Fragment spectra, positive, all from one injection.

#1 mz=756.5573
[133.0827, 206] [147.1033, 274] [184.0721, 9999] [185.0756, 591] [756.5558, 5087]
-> The ion is C42H79NO8P+. Class: Glycerophospholipids. (p = 1.00). tR 591 s.

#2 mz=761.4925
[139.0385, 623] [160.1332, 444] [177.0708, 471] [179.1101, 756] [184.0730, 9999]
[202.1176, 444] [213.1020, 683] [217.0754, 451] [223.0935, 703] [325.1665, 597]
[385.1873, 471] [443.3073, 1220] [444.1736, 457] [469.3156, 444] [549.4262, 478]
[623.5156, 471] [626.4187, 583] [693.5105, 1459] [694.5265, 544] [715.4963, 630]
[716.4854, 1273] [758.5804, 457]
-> No annotation. tR 619 s.

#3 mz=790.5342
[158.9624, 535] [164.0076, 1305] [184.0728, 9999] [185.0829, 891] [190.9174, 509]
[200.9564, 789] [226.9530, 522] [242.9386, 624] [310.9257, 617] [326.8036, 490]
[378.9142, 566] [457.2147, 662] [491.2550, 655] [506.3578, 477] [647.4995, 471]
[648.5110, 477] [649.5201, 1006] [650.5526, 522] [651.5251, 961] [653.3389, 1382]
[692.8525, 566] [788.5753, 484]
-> Fragments: 650.5526 C43H72NO3+, 648.5110 C39H71NO4P+, 506.3578 C26H53NO6P+, 491.2550 C27H40O6P+, 184.0728 C5H15NO4P+. Tentative composition C45H77NO8P+. Class: Glycerophospholipids. (p = 0.80). tR 792 s.

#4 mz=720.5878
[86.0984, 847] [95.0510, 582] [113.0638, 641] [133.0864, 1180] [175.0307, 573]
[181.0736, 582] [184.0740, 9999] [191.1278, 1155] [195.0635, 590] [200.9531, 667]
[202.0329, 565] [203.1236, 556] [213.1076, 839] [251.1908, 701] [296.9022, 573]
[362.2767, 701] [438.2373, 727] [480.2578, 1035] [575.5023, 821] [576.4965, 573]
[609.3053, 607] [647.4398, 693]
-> Fragments: 575.5023 C37H67O4+, 191.1278 C9H19O4+, 184.0740 C5H15NO4P+. [M+H]+ of PC O-32:0, C40H82NO7P (rule-based lipid annotation). Only the total of carbons and double bonds is known. tR 552 s.

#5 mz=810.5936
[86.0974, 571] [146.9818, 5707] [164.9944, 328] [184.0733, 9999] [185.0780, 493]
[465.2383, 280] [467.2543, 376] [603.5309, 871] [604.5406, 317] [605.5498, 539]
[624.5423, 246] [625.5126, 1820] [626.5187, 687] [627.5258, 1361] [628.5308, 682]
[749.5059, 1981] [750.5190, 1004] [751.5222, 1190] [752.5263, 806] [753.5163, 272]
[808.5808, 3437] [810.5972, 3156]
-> Main product ions: 752.5263 C40H76NNaO8P+, 751.5222 C41H77NaO8P+, 628.5308 C38H71NNaO4+, 146.9818 C2H5NaO4P+. The ion is C44H86NNaO8P+. Class: Glycerophospholipids. (p = 0.95). tR 534 s.

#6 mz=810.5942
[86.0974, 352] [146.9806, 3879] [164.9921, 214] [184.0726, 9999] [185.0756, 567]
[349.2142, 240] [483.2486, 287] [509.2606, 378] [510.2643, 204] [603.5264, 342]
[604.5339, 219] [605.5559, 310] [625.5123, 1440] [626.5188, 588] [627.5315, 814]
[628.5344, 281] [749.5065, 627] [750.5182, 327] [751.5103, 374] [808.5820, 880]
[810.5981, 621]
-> Assigned ions: 626.5188 C40H68NO4+, 184.0726 C5H15NO4P+. Ion C46H85NO8P+, likely [M+H]+ of C46H84NO8P; structure open. Class: Glycerophospholipids. (p = 0.95). tR 506 s.

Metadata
Source: Mus musculus
Instrument: maXis 4G
Preparation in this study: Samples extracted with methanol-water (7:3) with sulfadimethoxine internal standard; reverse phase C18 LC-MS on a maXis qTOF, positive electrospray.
Extract: methanol-water (7:3)
Treatment: vehicle
Material: caecum
Data set: Bile acids gavage experiment
